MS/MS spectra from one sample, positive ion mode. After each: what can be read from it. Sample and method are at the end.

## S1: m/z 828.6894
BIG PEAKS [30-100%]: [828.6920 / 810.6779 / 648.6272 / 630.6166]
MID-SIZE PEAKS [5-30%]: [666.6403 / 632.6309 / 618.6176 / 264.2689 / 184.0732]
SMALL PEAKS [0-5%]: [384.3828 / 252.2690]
Ion C48H94NO9+, likely [M+H]+ of C48H93NO9; structure open. Class: Sphingolipids. Retention 8.2 min.
Annotated peaks: 264.2689 C18H34N+; 618.6176 C41H80NO2+; 630.6166 C42H80NO2+; 632.6309 C42H82NO2+; 648.6272 C42H82NO3+; 666.6403 C42H84NO4+; 810.6779 C48H92NO8+ (H2O lost); 828.6920 C48H94NO9+ precursor

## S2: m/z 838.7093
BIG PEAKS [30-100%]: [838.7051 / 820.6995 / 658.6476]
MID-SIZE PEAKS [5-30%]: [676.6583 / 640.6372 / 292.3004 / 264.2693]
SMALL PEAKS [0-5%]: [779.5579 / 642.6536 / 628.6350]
Ion C50H96NO8+, likely [M+H]+ of C50H95NO8; structure open. Class: Sphingolipids. Retention 8.3 min.
Annotated peaks: 264.2693 C18H34N+; 292.3004 C20H38N+; 640.6372 C44H82NO+; 658.6476 C44H84NO2+; 676.6583 C44H86NO3+; 820.6995 C50H94NO7+ (H2O lost); 838.7051 C50H96NO8+ precursor

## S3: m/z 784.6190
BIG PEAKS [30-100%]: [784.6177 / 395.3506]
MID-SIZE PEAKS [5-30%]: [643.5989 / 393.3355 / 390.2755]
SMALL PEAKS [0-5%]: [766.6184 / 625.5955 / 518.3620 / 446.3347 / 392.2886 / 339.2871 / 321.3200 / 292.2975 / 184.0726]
Ion C45H87NO7P+, likely [M+H]+ of C45H86NO7P; structure open. Class: Glycerophospholipids. Retention 8.3 min.
Annotated peaks: 390.2755 C20H41NO4P+; 393.3355 C25H45O3+; 395.3506 C25H47O3+; 518.3620 C27H53NO6P+; 643.5989 C43H79O3+; 784.6177 C45H87NO7P+ precursor

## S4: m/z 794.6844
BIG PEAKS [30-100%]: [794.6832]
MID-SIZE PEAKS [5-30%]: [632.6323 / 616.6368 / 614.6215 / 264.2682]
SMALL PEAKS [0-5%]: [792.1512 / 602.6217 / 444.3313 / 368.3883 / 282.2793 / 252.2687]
Ion C48H92NO7+, likely [M+H-H2O]+ of C48H93NO8; structure open. Class: Sphingolipids. Retention 8.3 min.
Annotated peaks: 252.2687 C17H34N+; 264.2682 C18H34N+; 282.2793 C18H36NO+; 368.3883 C24H50NO+; 444.3313 C24H46NO6+; 602.6217 C41H80NO+; 614.6215 C42H80NO+; 616.6368 C42H82NO+; 632.6323 C42H82NO2+; 794.6832 C48H92NO7+ precursor

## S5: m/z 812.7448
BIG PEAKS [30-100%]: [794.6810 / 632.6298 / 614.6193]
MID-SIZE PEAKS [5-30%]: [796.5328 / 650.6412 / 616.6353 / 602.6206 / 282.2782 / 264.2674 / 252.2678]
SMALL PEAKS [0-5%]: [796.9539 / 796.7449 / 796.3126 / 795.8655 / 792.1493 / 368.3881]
Unknown. Retention 8.3 min.

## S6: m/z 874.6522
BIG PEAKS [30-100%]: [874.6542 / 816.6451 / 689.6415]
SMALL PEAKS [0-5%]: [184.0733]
[M+H]+ of PS 42:1, C48H92NO10P (rule-based lipid annotation). Retention 8.3 min.
Annotated peaks: 689.6415 C45H85O4+; 816.6451 C46H91NO8P+ (C2H2O2 lost); 874.6542 C48H93NO10P+ precursor

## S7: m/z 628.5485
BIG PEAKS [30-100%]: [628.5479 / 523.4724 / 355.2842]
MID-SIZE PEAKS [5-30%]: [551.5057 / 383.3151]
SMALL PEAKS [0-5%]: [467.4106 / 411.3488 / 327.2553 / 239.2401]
[M+NH4]+ of TG 34:0, C37H70O6 (rule-based lipid annotation). Sum composition; the individual chains are not resolved. Retention 8.3 min.
Annotated peaks: 355.2842 C21H39O4+; 383.3151 C23H43O4+; 467.4106 C29H55O4+; 523.4724 C33H63O4+; 551.5057 C35H67O4+ (C2H7NO2 lost); 628.5479 C37H74NO6+ precursor

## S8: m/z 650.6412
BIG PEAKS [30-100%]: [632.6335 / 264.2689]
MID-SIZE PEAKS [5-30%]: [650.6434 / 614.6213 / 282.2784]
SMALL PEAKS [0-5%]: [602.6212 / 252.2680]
[M+H]+ of Cer 18:1;O2/24:0, C42H83NO3 (rule-based lipid annotation). May be an in-source fragment of S5. Retention 8.3 min.
Annotated peaks: 252.2680 C17H34N+; 264.2689 C18H34N+; 282.2784 C18H36NO+; 614.6213 C42H80NO+ (2 H2O lost); 632.6335 C42H82NO2+ (H2O lost); 650.6434 C42H84NO3+ precursor

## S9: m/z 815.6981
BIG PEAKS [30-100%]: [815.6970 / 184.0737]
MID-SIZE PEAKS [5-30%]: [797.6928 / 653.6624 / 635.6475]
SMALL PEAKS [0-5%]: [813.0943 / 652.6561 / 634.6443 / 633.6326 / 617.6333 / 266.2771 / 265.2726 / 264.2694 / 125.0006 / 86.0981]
Lipid: SM 42:1;O2 (C47H95N2O6P, [M+H]+). Only the total of carbons and double bonds is known. Retention 8.3 min.
Annotated peaks: 125.0006 C2H6O4P+; 184.0737 C5H15NO4P+; 264.2694 C18H34N+; 653.6624 C46H85O+; 797.6928 C47H94N2O5P+ (H2O lost); 815.6970 C47H96N2O6P+ precursor

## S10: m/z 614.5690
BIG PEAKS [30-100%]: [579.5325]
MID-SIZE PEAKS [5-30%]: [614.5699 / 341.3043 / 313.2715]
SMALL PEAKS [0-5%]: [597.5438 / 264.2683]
Best ion formula, uncertain: C37H76NO5+. Retention 8.4 min.
Annotated peaks: 341.3043 C21H41O3+; 579.5325 C37H71O4+ (H2O + NH3 lost); 614.5699 C37H76NO5+ precursor

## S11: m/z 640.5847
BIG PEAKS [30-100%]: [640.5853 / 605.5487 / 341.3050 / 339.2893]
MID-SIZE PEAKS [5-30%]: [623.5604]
Fragments are those of a diacylglycerol. Mass fits DG 18:0_18:1, C39H74O5, as [M+NH4]+. Chain lengths come from the fragments; sn-positions and double-bond positions are open. Retention 8.4 min.
Annotated peaks: 339.2893 C21H39O3+; 341.3050 C21H41O3+; 605.5487 C39H73O4+ (H2O + NH3 lost); 623.5604 C39H75O5+ (NH3 lost); 640.5853 C39H78NO5+ precursor

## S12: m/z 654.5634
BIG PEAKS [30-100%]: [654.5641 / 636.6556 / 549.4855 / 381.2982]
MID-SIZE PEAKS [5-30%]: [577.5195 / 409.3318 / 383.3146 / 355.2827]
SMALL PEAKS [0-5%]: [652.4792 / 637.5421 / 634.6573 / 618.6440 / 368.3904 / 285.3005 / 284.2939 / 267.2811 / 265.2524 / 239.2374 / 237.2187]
Ion C39H76NO6+, likely [M+NH4]+ of C39H72O6; structure open. Class: Glycerolipids. Retention 8.4 min.
Annotated peaks: 355.2827 C21H39O4+; 381.2982 C23H41O4+; 383.3146 C23H43O4+; 409.3318 C25H45O4+; 549.4855 C35H65O4+; 577.5195 C37H69O4+ (C2H7NO2 lost); 654.5641 C39H76NO6+ precursor

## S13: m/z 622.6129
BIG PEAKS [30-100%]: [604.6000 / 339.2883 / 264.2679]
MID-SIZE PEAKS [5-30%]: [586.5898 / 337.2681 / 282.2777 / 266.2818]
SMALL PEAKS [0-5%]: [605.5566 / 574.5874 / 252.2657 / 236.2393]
Level 3: Cer 18:1;O2/22:0 | C40H79NO3 | [M+H]+. Retention 8.5 min.
Annotated peaks: 264.2679 C18H34N+; 282.2777 C18H36NO+; 339.2883 C21H39O3+; 586.5898 C40H76NO+ (2 H2O lost); 604.6000 C40H78NO2+ (H2O lost)

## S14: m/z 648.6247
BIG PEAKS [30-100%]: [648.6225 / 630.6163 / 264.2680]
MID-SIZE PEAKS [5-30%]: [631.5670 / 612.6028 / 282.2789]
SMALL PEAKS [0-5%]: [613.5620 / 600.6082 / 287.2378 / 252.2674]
Head-group and chain ions give ceramide: Cer 18:1;O2/24:1, C42H81NO3, [M+H]+. Double-bond positions are not determined. Retention 8.5 min.
Annotated peaks: 252.2674 C17H34N+; 264.2680 C18H34N+; 282.2789 C18H36NO+; 630.6163 C42H80NO2+ (H2O lost); 648.6225 C42H82NO3+ precursor

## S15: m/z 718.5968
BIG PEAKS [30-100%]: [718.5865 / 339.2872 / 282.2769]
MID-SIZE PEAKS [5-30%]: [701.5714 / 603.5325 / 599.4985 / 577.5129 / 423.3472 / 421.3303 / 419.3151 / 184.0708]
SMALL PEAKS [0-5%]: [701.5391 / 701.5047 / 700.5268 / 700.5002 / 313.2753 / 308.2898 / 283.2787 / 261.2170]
Not annotated. Retention 8.5 min.

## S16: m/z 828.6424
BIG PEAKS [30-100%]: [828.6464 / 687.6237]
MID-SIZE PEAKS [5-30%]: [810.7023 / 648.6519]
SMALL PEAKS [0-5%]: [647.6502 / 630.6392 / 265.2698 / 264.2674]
Lipid: PE 42:2 (C47H90NO8P, [M+H]+). Only the total of carbons and double bonds is known. Retention 8.5 min.

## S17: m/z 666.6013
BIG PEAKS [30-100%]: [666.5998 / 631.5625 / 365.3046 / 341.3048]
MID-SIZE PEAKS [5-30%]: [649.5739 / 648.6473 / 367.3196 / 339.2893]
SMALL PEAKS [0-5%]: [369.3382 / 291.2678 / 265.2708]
[M+NH4]+ of DG 18:0_20:2, C41H76O5 (rule-based lipid annotation). Chain lengths come from the fragments; sn-positions and double-bond positions are open. Retention 8.5 min.
Annotated peaks: 339.2893 C21H39O3+; 341.3048 C21H41O3+; 365.3046 C23H41O3+; 367.3196 C23H43O3+; 631.5625 C41H75O4+ (H2O + NH3 lost); 649.5739 C41H77O5+ (NH3 lost); 666.5998 C41H80NO5+ precursor

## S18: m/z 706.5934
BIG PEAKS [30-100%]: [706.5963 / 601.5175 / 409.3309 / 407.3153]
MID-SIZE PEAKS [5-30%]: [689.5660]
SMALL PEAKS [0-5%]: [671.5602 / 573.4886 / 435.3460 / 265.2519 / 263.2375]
Lipid: TG 40:3 (C43H76O6, [M+NH4]+). Retention 8.6 min.
Annotated peaks: 263.2375 C18H31O+; 407.3153 C25H43O4+; 409.3309 C25H45O4+; 435.3460 C27H47O4+; 573.4886 C37H65O4+; 601.5175 C39H69O4+; 706.5963 C43H80NO6+ precursor

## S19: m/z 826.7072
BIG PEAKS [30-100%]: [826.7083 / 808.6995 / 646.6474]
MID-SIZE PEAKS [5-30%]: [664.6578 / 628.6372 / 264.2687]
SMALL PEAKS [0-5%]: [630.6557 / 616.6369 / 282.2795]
Ion C49H96NO8+, likely [M+H]+ of C49H95NO8; structure open. Class: Sphingolipids. Retention 8.6 min.
Annotated peaks: 264.2687 C18H34N+; 628.6372 C43H82NO+; 646.6474 C43H84NO2+; 664.6578 C43H86NO3+; 808.6995 C49H94NO7+ (H2O lost); 826.7083 C49H96NO8+ precursor

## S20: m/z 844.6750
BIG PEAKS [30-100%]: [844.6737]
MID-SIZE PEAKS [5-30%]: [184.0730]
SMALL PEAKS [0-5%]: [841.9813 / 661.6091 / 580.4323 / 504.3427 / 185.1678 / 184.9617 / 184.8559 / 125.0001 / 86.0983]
Fragments are those of a phosphatidylcholine. Mass fits PC 40:1, C48H94NO8P, as [M+H]+. Only the total of carbons and double bonds is known. Retention 8.6 min.
Annotated peaks: 125.0001 C2H6O4P+; 184.0730 C5H15NO4P+; 580.4323 C30H63NO7P+; 844.6737 C48H95NO8P+ precursor

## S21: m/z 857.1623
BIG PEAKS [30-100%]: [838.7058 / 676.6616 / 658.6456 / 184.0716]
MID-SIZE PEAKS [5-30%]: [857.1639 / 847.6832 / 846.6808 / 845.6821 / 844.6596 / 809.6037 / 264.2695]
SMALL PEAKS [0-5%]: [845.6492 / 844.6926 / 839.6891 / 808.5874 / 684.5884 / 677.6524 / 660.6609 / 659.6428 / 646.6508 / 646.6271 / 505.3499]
Not annotated. Retention 8.6 min.

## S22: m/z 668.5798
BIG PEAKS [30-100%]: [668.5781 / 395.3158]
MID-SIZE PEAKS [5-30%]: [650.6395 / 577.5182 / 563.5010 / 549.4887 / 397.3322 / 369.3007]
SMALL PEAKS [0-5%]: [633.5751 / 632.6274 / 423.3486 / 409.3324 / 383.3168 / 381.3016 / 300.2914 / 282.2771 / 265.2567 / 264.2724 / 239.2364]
Best ion formula, uncertain: C40H78NO6+. Retention 8.6 min.
Annotated peaks: 369.3007 C22H41O4+; 381.3016 C23H41O4+; 383.3168 C23H43O4+; 395.3158 C24H43O4+; 397.3322 C24H45O4+; 409.3324 C25H45O4+; 423.3486 C26H47O4+; 549.4887 C35H65O4+; 563.5010 C36H67O4+; 577.5182 C37H69O4+ (C3H9NO2 lost); 668.5781 C40H78NO6+ precursor

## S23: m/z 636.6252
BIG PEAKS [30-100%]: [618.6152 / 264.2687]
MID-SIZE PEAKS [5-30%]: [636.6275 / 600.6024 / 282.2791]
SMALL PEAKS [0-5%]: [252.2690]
Head-group and chain ions give ceramide: Cer 18:1;O2/23:0, C41H81NO3, [M+H]+. Double-bond positions are not determined. Retention 8.7 min.
Annotated peaks: 264.2687 C18H34N+; 282.2791 C18H36NO+; 618.6152 C41H80NO2+ (H2O lost); 636.6275 C41H82NO3+ precursor

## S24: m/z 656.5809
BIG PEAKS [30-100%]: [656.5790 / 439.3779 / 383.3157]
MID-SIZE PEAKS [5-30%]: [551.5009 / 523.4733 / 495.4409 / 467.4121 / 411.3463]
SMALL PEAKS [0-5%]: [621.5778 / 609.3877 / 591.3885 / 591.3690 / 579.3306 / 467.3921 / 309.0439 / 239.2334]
Lipid: TG 36:0 (C39H74O6, [M+NH4]+). Retention 8.7 min.
Annotated peaks: 383.3157 C23H43O4+; 411.3463 C25H47O4+; 439.3779 C27H51O4+; 467.4121 C29H55O4+; 495.4409 C31H59O4+; 523.4733 C33H63O4+; 551.5009 C35H67O4+; 656.5790 C39H78NO6+ precursor

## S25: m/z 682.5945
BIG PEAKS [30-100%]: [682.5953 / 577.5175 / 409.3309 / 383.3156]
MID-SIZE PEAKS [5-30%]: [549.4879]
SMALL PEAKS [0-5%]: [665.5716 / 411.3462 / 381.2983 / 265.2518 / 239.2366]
Level 3: TG 38:1 | C41H76O6 | [M+NH4]+. Sum composition; the individual chains are not resolved. Retention 8.8 min.
Annotated peaks: 265.2518 C18H33O+; 383.3156 C23H43O4+; 409.3309 C25H45O4+; 411.3462 C25H47O4+; 549.4879 C35H65O4+; 577.5175 C37H69O4+; 682.5953 C41H80NO6+ precursor

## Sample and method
This injection: run type: pooled QC
Study: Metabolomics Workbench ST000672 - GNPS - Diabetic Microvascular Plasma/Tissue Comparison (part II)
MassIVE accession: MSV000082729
